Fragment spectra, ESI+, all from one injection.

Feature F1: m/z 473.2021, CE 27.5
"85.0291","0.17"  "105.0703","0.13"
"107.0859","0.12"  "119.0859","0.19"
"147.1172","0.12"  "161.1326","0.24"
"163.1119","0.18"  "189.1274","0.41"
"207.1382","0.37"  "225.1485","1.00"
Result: Ion formula C22H33O11+; adduct and structure open.
Peak assignments: 85.0291 = C4H5O2+ | 105.0703 = C8H9+ | 107.0859 = C8H11+ | 119.0859 = C9H11+ | 147.1172 = C11H15+ | 161.1326 = C12H17+ | 163.1119 = C11H15O+ | 189.1274 = C13H17O+ | 207.1382 = C13H19O2+ | 225.1485 = C13H21O3+

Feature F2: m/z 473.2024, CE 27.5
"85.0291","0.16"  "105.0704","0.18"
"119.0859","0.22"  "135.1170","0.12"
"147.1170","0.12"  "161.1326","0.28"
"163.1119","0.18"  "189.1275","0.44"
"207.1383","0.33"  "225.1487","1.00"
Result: Ion formula C22H33O11+; adduct and structure open.
Peak assignments: 85.0291 = C4H5O2+ | 105.0704 = C8H9+ | 119.0859 = C9H11+ | 135.1170 = C10H15+ | 147.1170 = C11H15+ | 161.1326 = C12H17+ | 163.1119 = C11H15O+ | 189.1275 = C13H17O+ | 207.1383 = C13H19O2+ | 225.1487 = C13H21O3+

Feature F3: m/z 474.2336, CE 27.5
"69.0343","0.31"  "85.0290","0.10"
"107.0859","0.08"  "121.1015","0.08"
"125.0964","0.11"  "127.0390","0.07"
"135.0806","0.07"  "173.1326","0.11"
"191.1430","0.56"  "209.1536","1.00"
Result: Ion C22H36NO10+, likely [M+NH4]+ of C22H32O10; structure open.
Peak assignments: 69.0343 = C4H5O+ | 85.0290 = C4H5O2+ | 107.0859 = C8H11+ | 121.1015 = C9H13+ | 125.0964 = C8H13O+ | 127.0390 = C6H7O3+ | 135.0806 = C9H11O+ | 173.1326 = C13H17+ | 191.1430 = C13H19O+ | 209.1536 = C13H21O2+

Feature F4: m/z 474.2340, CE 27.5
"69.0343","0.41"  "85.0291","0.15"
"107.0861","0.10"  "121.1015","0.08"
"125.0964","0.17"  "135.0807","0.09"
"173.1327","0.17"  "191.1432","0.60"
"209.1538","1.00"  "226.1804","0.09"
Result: Ion C22H36NO10+, likely [M+NH4]+ of C22H32O10; structure open.
Peak assignments: 69.0343 = C4H5O+ | 85.0291 = C4H5O2+ | 107.0861 = C8H11+ | 121.1015 = C9H13+ | 125.0964 = C8H13O+ | 135.0807 = C9H11O+ | 173.1327 = C13H17+ | 191.1432 = C13H19O+ | 209.1538 = C13H21O2+ | 226.1804 = C13H24NO2+

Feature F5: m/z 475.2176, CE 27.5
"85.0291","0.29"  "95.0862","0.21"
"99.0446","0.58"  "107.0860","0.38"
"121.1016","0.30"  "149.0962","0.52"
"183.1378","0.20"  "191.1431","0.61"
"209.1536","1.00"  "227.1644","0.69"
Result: Ion formula C22H35O11+; adduct and structure open.
Peak assignments: 85.0291 = C4H5O2+ | 95.0862 = C7H11+ | 99.0446 = C5H7O2+ | 107.0860 = C8H11+ | 121.1016 = C9H13+ | 149.0962 = C10H13O+ | 183.1378 = C11H19O2+ | 191.1431 = C13H19O+ | 209.1536 = C13H21O2+ | 227.1644 = C13H23O3+

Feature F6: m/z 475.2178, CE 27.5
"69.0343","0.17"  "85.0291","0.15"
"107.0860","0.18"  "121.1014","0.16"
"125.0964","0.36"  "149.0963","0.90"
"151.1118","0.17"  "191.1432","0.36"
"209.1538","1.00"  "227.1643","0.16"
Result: Ion formula C22H35O11+; adduct and structure open.
Peak assignments: 69.0343 = C4H5O+ | 85.0291 = C4H5O2+ | 107.0860 = C8H11+ | 121.1014 = C9H13+ | 125.0964 = C8H13O+ | 149.0963 = C10H13O+ | 151.1118 = C10H15O+ | 191.1432 = C13H19O+ | 209.1538 = C13H21O2+ | 227.1643 = C13H23O3+

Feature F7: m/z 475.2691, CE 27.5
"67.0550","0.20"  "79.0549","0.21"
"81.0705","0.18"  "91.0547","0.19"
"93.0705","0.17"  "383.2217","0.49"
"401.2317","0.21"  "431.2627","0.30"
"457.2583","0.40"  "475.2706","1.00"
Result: Ion formula C27H39O7+; adduct and structure open.
Peak assignments: 67.0550 = C5H7+ | 79.0549 = C6H7+ | 81.0705 = C6H9+ | 91.0547 = C7H7+ | 93.0705 = C7H9+ | 383.2217 = C24H31O4+ (loss of C3H8O3) | 457.2583 = C27H37O6+ (loss of H2O) | 475.2706 = C27H39O7+ (precursor)

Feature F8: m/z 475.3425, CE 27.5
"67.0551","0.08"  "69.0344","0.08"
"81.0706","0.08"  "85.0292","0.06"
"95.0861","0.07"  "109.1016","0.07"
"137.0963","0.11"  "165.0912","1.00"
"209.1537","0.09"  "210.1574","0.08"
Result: Ion formula C29H47O5+; adduct and structure open. Class: Prenol lipids.
Peak assignments: 67.0551 = C5H7+ | 69.0344 = C4H5O+ | 81.0706 = C6H9+ | 85.0292 = C4H5O2+ | 95.0861 = C7H11+ | 109.1016 = C8H13+ | 137.0963 = C9H13O+ | 165.0912 = C10H13O2+ | 209.1537 = C13H21O2+

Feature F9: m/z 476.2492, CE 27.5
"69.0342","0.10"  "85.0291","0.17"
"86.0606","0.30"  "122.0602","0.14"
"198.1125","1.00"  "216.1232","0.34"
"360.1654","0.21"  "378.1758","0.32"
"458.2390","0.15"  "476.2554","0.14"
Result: Ion formula probably C22H38NO10+.
Peak assignments: 69.0342 = C4H5O+ | 85.0291 = C4H5O2+ | 86.0606 = C4H8NO+ | 122.0602 = C7H8NO+ | 198.1125 = C10H16NO3+ | 216.1232 = C10H18NO4+ | 360.1654 = C16H26NO8+ | 378.1758 = C16H28NO9+ (loss of C6H10O) | 458.2390 = C22H36NO9+ (loss of H2O) | 476.2554 = C22H38NO10+ (precursor)

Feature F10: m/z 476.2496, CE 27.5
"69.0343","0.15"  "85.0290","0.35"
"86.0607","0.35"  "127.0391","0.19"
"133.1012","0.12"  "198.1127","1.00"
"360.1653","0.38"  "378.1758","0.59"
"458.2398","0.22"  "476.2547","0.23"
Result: Ion formula probably C22H38NO10+.
Peak assignments: 69.0343 = C4H5O+ | 85.0290 = C4H5O2+ | 86.0607 = C4H8NO+ | 127.0391 = C6H7O3+ | 133.1012 = C10H13+ | 198.1127 = C10H16NO3+ | 360.1653 = C16H26NO8+ | 378.1758 = C16H28NO9+ (loss of C6H10O) | 458.2398 = C22H36NO9+ (loss of H2O) | 476.2547 = C22H38NO10+ (precursor)

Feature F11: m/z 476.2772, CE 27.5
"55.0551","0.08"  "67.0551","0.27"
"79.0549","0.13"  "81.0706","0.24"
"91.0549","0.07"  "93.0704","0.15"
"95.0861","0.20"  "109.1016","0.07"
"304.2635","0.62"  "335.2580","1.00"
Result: Lipid: LPE 18:3 (C23H42NO7P, [M+H]+).
Peak assignments: 55.0551 = C4H7+ | 67.0551 = C5H7+ | 79.0549 = C6H7+ | 81.0706 = C6H9+ | 91.0549 = C7H7+ | 93.0704 = C7H9+ | 95.0861 = C7H11+ | 109.1016 = C8H13+ | 304.2635 = C20H34NO+ | 335.2580 = C21H35O3+

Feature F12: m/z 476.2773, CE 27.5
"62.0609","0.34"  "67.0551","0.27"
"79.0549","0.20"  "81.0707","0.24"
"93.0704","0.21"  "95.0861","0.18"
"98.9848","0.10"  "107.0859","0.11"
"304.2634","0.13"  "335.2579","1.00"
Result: [M+H]+ of LPE 18:3, C23H42NO7P (rule-based lipid annotation). Double-bond position and branching are not determined.
Peak assignments: 62.0609 = C2H8NO+ | 67.0551 = C5H7+ | 79.0549 = C6H7+ | 81.0707 = C6H9+ | 93.0704 = C7H9+ | 95.0861 = C7H11+ | 98.9848 = H4O4P+ | 107.0859 = C8H11+ | 304.2634 = C20H34NO+ | 335.2579 = C21H35O3+

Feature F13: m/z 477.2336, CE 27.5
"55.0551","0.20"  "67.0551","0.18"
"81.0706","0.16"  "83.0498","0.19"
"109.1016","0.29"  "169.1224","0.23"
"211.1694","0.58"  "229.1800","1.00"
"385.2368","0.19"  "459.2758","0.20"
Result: Ion C22H37O11+, likely [M+H]+ of C22H36O11; structure open.
Peak assignments: 55.0551 = C4H7+ | 67.0551 = C5H7+ | 81.0706 = C6H9+ | 83.0498 = C5H7O+ | 109.1016 = C8H13+ | 169.1224 = C10H17O2+ | 211.1694 = C13H23O2+ | 229.1800 = C13H25O3+

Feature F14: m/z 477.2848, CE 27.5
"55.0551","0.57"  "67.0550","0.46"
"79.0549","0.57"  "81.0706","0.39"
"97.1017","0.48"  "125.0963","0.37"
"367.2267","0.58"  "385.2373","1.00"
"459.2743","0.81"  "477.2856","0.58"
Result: Ion formula C27H41O7+; adduct and structure open.
Peak assignments: 55.0551 = C4H7+ | 67.0550 = C5H7+ | 79.0549 = C6H7+ | 81.0706 = C6H9+ | 97.1017 = C7H13+ | 125.0963 = C8H13O+ | 367.2267 = C24H31O3+ | 385.2373 = C24H33O4+ (loss of C3H8O3) | 459.2743 = C27H39O6+ (loss of H2O) | 477.2856 = C27H41O7+ (precursor)

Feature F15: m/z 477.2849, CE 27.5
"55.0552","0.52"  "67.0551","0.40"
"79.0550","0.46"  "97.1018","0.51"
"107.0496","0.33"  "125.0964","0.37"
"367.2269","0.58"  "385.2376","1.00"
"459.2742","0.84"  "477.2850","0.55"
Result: Ion formula C27H41O7+; adduct and structure open.
Peak assignments: 55.0552 = C4H7+ | 67.0551 = C5H7+ | 79.0550 = C6H7+ | 97.1018 = C7H13+ | 107.0496 = C7H7O+ | 125.0964 = C8H13O+ | 367.2269 = C24H31O3+ | 385.2376 = C24H33O4+ (loss of C3H8O3) | 459.2742 = C27H39O6+ (loss of H2O) | 477.2850 = C27H41O7+ (precursor)

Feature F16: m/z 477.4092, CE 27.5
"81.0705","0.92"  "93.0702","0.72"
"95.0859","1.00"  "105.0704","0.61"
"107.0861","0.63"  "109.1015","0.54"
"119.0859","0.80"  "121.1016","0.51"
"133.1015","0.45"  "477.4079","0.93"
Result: Formula only (level 4): ion C34H53O+; adduct uncertain.
Peak assignments: 81.0705 = C6H9+ | 93.0702 = C7H9+ | 95.0859 = C7H11+ | 105.0704 = C8H9+ | 107.0861 = C8H11+ | 109.1015 = C8H13+ | 119.0859 = C9H11+ | 121.1016 = C9H13+ | 133.1015 = C10H13+ | 477.4079 = C34H53O+ (precursor)

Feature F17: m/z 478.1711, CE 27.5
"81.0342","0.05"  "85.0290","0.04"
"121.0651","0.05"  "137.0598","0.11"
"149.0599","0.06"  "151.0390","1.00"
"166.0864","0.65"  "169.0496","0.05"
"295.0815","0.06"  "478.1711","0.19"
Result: Ion formula probably C23H28NO10+.
Peak assignments: 81.0342 = C5H5O+ | 121.0651 = C8H9O+ | 137.0598 = C8H9O2+ | 149.0599 = C9H9O2+ | 151.0390 = C8H7O3+ | 166.0864 = C9H12NO2+ | 169.0496 = C8H9O4+ | 295.0815 = C14H15O7+ | 478.1711 = C23H28NO10+ (precursor)

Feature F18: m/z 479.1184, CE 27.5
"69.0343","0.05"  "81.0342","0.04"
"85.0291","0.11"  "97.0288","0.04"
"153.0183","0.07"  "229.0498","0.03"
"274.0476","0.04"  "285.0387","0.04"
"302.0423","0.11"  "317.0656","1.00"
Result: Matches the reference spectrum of Isorhamnetin-3-O-glucoside. Formula C22H22O12, ion [M+H]+, structure COc1cc(-c2oc3cc(O)cc(O)c3c(=O)c2OC2OC(CO)C(O)C(O)C2O)ccc1O. Isomers are not excluded.
Peak assignments: 69.0343 = C4H5O+ | 81.0342 = C5H5O+ | 85.0291 = C4H5O2+ | 97.0288 = C5H5O2+ | 153.0183 = C7H5O4+ | 229.0498 = C13H9O4+ | 302.0423 = C15H10O7+• | 317.0656 = C16H13O7+

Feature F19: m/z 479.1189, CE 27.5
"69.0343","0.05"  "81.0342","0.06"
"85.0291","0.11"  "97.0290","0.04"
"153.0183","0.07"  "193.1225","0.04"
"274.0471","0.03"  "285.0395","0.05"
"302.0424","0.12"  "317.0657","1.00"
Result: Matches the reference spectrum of Isorhamnetin-3-O-glucoside. Formula C22H22O12, ion [M+H]+, structure COc1cc(-c2oc3cc(O)cc(O)c3c(=O)c2OC2OC(CO)C(O)C(O)C2O)ccc1O. A positional isomer or stereoisomer could give the same spectrum.
Peak assignments: 69.0343 = C4H5O+ | 81.0342 = C5H5O+ | 85.0291 = C4H5O2+ | 97.0290 = C5H5O2+ | 153.0183 = C7H5O4+ | 285.0395 = C15H9O6+ | 302.0424 = C15H10O7+• | 317.0657 = C16H13O7+

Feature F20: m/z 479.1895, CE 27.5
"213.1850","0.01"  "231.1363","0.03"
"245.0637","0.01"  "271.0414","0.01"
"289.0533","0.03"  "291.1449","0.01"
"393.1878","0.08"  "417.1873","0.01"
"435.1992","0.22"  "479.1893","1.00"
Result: Ion C22H32NaO10+, likely [M+Na]+ of C22H32O10; structure open.
Candidates for C22H32O10 [M+Na]+, with the chance of each: CC1=CC(=O)CC(C)(C)C1C=CC(C)OC1OC(COC(=O)CC(=O)O)C(O)C(O)C1O (in silico), p=16% | something else, p=84%
Peak assignments: 213.1850 = C13H25O2+ | 231.1363 = C13H20NaO2+ | 245.0637 = C8H14NaO7+ | 289.0533 = C9H14NaO9+ | 291.1449 = C13H23O7+ | 435.1992 = C21H32NaO8+ (loss of CO2) | 479.1893 = C22H32NaO10+ (precursor)

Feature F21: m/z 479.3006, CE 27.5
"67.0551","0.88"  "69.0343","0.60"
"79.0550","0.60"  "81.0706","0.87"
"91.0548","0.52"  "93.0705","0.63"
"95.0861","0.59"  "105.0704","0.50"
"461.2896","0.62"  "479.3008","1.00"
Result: Ion formula C27H43O7+; adduct and structure open.
Peak assignments: 67.0551 = C5H7+ | 69.0343 = C4H5O+ | 79.0550 = C6H7+ | 81.0706 = C6H9+ | 91.0548 = C7H7+ | 93.0705 = C7H9+ | 95.0861 = C7H11+ | 105.0704 = C8H9+ | 461.2896 = C27H41O6+ (loss of H2O) | 479.3008 = C27H43O7+ (precursor)

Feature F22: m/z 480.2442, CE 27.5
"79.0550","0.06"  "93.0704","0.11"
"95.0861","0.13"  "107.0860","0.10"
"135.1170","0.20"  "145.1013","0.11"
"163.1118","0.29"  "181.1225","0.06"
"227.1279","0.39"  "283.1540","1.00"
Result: Ion C21H38NO11+, likely [M+NH4]+ of C21H34O11; structure open.
Peak assignments: 79.0550 = C6H7+ | 93.0704 = C7H9+ | 95.0861 = C7H11+ | 107.0860 = C8H11+ | 135.1170 = C10H15+ | 145.1013 = C11H13+ | 163.1118 = C11H15O+ | 181.1225 = C11H17O2+ | 227.1279 = C12H19O4+ | 283.1540 = C15H23O5+

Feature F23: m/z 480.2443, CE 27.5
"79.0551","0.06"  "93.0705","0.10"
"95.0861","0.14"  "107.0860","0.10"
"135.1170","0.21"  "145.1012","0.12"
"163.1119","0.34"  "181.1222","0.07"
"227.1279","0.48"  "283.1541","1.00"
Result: Ion C21H38NO11+, likely [M+NH4]+ of C21H34O11; structure open.
Peak assignments: 79.0551 = C6H7+ | 93.0705 = C7H9+ | 95.0861 = C7H11+ | 107.0860 = C8H11+ | 135.1170 = C10H15+ | 145.1012 = C11H13+ | 163.1119 = C11H15O+ | 181.1222 = C11H17O2+ | 227.1279 = C12H19O4+ | 283.1541 = C15H23O5+

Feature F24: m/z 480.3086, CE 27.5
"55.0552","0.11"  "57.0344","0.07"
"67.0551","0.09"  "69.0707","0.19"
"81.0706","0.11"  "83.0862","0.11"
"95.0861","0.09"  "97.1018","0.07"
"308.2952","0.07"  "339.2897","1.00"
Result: LPE 18:1, C23H46NO7P, [M+H]+; lysophosphatidylethanolamine by its class-specific fragments.
Peak assignments: 55.0552 = C4H7+ | 57.0344 = C3H5O+ | 67.0551 = C5H7+ | 69.0707 = C5H9+ | 81.0706 = C6H9+ | 83.0862 = C6H11+ | 95.0861 = C7H11+ | 97.1018 = C7H13+ | 308.2952 = C20H38NO+ | 339.2897 = C21H39O3+

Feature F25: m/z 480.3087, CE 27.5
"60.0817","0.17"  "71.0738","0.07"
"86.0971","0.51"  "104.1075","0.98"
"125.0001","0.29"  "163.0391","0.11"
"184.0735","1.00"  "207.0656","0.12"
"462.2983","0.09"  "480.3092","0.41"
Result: [M+H]+ of LPC 15:1, C23H46NO7P (rule-based lipid annotation).
Peak assignments: 60.0817 = C3H10N+ | 86.0971 = C5H12N+ | 104.1075 = C5H14NO+ | 125.0001 = C2H6O4P+ | 163.0391 = C9H7O3+ | 184.0735 = C5H15NO4P+ | 207.0656 = C11H11O4+ | 462.2983 = C23H45NO6P+ (loss of H2O) | 480.3092 = C23H47NO7P+ (precursor)

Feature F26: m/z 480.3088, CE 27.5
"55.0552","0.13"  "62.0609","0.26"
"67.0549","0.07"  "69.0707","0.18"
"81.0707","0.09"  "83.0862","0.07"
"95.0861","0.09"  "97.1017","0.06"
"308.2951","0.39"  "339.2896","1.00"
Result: Ion formula C23H47NO7P+; adduct and structure open. Class: Glycerophospholipids.
Peak assignments: 55.0552 = C4H7+ | 62.0609 = C2H8NO+ | 67.0549 = C5H7+ | 69.0707 = C5H9+ | 81.0707 = C6H9+ | 83.0862 = C6H11+ | 95.0861 = C7H11+ | 97.1017 = C7H13+ | 308.2951 = C20H38NO+ | 339.2896 = C21H39O3+

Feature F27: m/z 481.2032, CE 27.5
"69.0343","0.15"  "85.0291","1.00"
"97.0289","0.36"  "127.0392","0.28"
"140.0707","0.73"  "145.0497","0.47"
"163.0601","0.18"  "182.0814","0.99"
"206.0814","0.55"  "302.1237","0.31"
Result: Ion C19H33N2O12+, likely [M+NH4]+ of C19H29NO12; structure open.
Peak assignments: 69.0343 = C4H5O+ | 85.0291 = C4H5O2+ | 97.0289 = C5H5O2+ | 127.0392 = C6H7O3+ | 140.0707 = C7H10NO2+ | 145.0497 = C6H9O4+ | 163.0601 = C6H11O5+ | 182.0814 = C9H12NO3+ | 206.0814 = C11H12NO3+ | 302.1237 = C13H20NO7+

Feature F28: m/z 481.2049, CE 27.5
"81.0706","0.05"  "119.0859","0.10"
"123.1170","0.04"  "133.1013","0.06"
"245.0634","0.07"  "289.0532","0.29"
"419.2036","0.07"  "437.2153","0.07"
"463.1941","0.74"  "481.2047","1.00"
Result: Ion C22H34NaO10+, likely [M+Na]+ of C22H34O10; structure open.
Peak assignments: 81.0706 = C6H9+ | 119.0859 = C9H11+ | 123.1170 = C9H15+ | 133.1013 = C10H13+ | 245.0634 = C8H14NaO7+ | 289.0532 = C9H14NaO9+ | 419.2036 = C21H32NaO7+ (loss of CH2O3) | 437.2153 = C21H34NaO8+ (loss of CO2) | 463.1941 = C22H32NaO9+ (loss of H2O) | 481.2047 = C22H34NaO10+ (precursor)

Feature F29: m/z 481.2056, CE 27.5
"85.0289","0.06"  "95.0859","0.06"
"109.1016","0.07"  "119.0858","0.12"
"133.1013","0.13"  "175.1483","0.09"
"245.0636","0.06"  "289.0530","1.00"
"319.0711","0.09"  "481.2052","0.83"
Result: Ion C22H34NaO10+, likely [M+Na]+ of C22H34O10; structure open.
Peak assignments: 85.0289 = C4H5O2+ | 95.0859 = C7H11+ | 109.1016 = C8H13+ | 119.0858 = C9H11+ | 133.1013 = C10H13+ | 175.1483 = C13H19+ | 245.0636 = C8H14NaO7+ | 289.0530 = C9H14NaO9+ | 481.2052 = C22H34NaO10+ (precursor)

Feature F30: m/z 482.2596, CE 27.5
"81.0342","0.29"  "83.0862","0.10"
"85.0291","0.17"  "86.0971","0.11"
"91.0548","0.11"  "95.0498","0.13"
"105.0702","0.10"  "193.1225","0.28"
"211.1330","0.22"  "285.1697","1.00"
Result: Ion C21H40NO11+, likely [M+NH4]+ of C21H36O11; structure open.
Peak assignments: 81.0342 = C5H5O+ | 83.0862 = C6H11+ | 85.0291 = C4H5O2+ | 91.0548 = C7H7+ | 95.0498 = C6H7O+ | 105.0702 = C8H9+ | 193.1225 = C12H17O2+ | 211.1330 = C12H19O3+ | 285.1697 = C15H25O5+

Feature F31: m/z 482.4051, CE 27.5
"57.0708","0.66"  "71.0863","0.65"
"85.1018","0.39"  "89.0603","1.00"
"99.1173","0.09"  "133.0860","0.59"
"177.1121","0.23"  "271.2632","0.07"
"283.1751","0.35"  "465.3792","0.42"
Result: Ion C25H56NO7+, likely [M+NH4]+ of C25H52O7; structure open. Class: Organooxygen compounds.
Candidates for C25H52O7 [M+NH4]+, with the chance of each: CCCCCCCCCCCCCOCCOCCOCCOCCOCCOCCO, p=30% | CC(C)CCCCCCCCCCOCCOCCOCCOCCOCCOCCO, p=10% | something else, p=60%
Peak assignments: 57.0708 = C4H9+ | 71.0863 = C5H11+ | 85.1018 = C6H13+ | 99.1173 = C7H15+ | 283.1751 = C12H27O7+ | 465.3792 = C25H53O7+ (loss of NH3)

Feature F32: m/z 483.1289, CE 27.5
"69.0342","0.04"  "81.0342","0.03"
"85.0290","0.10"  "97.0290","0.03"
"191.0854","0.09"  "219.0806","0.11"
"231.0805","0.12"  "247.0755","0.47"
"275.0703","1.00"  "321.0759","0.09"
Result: Formula only (level 4): ion C25H23O10+; adduct uncertain.
Peak assignments: 69.0342 = C4H5O+ | 85.0290 = C4H5O2+ | 191.0854 = C15H11+ | 219.0806 = C16H11O+ | 231.0805 = C17H11O+ | 247.0755 = C17H11O2+ | 275.0703 = C18H11O3+ | 321.0759 = C19H13O5+

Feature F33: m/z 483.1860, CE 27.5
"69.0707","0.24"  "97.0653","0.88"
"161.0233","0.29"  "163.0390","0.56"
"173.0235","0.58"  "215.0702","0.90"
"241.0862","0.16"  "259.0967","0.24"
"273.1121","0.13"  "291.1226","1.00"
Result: Ion C23H31O11+, likely [M+H]+ of C23H30O11; structure open.
Peak assignments: 69.0707 = C5H9+ | 97.0653 = C6H9O+ | 161.0233 = C9H5O3+ | 163.0390 = C9H7O3+ | 215.0702 = C13H11O3+ | 241.0862 = C15H13O3+ | 259.0967 = C15H15O4+ | 273.1121 = C16H17O4+ | 291.1226 = C16H19O5+

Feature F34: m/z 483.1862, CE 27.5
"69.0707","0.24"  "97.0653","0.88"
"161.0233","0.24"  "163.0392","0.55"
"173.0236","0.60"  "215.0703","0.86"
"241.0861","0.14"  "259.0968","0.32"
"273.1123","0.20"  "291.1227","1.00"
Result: Ion C23H31O11+, likely [M+H]+ of C23H30O11; structure open.
Peak assignments: 69.0707 = C5H9+ | 97.0653 = C6H9O+ | 161.0233 = C9H5O3+ | 163.0392 = C9H7O3+ | 215.0703 = C13H11O3+ | 241.0861 = C15H13O3+ | 259.0968 = C15H15O4+ | 273.1123 = C16H17O4+ | 291.1227 = C16H19O5+

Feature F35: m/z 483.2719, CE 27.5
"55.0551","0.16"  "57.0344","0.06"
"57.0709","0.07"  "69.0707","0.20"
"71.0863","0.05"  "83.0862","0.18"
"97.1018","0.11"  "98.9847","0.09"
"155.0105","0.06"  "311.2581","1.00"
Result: Ion C22H44O9P+, likely [M+H]+ of C22H43O9P; structure open. Class: Glycerophospholipids.
Peak assignments: 55.0551 = C4H7+ | 57.0344 = C3H5O+ | 57.0709 = C4H9+ | 69.0707 = C5H9+ | 71.0863 = C5H11+ | 83.0862 = C6H11+ | 97.1018 = C7H13+ | 98.9847 = H4O4P+ | 155.0105 = C3H8O5P+ | 311.2581 = C19H35O3+

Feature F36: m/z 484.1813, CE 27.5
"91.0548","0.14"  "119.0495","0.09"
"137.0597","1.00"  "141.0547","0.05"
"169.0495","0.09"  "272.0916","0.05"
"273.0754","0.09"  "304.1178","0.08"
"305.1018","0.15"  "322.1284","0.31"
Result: Ion formula C22H30NO11+; adduct and structure open.
Peak assignments: 91.0548 = C7H7+ | 119.0495 = C8H7O+ | 137.0597 = C8H9O2+ | 141.0547 = C7H9O3+ | 169.0495 = C8H9O4+ | 272.0916 = C15H14NO4+ | 273.0754 = C15H13O5+ | 304.1178 = C16H18NO5+ | 305.1018 = C16H17O6+ | 322.1284 = C16H20NO6+

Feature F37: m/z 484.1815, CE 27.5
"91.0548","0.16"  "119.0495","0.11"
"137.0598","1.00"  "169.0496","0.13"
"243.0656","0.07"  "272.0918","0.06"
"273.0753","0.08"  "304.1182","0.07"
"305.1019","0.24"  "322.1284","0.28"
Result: Ion formula C22H30NO11+; adduct and structure open.
Peak assignments: 91.0548 = C7H7+ | 119.0495 = C8H7O+ | 137.0598 = C8H9O2+ | 169.0496 = C8H9O4+ | 243.0656 = C14H11O4+ | 272.0918 = C15H14NO4+ | 304.1182 = C16H18NO5+ | 305.1019 = C16H17O6+ | 322.1284 = C16H20NO6+

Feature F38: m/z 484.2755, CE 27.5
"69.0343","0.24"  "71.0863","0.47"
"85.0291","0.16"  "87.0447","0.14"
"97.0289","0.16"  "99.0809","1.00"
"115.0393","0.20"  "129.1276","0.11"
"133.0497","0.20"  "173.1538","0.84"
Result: Ion C21H42NO11+, likely [M+NH4]+ of C21H38O11; structure open. Class: Fatty Acyls.
Peak assignments: 69.0343 = C4H5O+ | 71.0863 = C5H11+ | 85.0291 = C4H5O2+ | 87.0447 = C4H7O2+ | 97.0289 = C5H5O2+ | 99.0809 = C6H11O+ | 115.0393 = C5H7O3+ | 129.1276 = C8H17O+ | 133.0497 = C5H9O4+ | 173.1538 = C10H21O2+

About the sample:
Study organism: Musa balbisiana
Instrument: Q Exactive
Study: Reference metabolome of Musa balbisiana, several tissues, redundant spectra removed
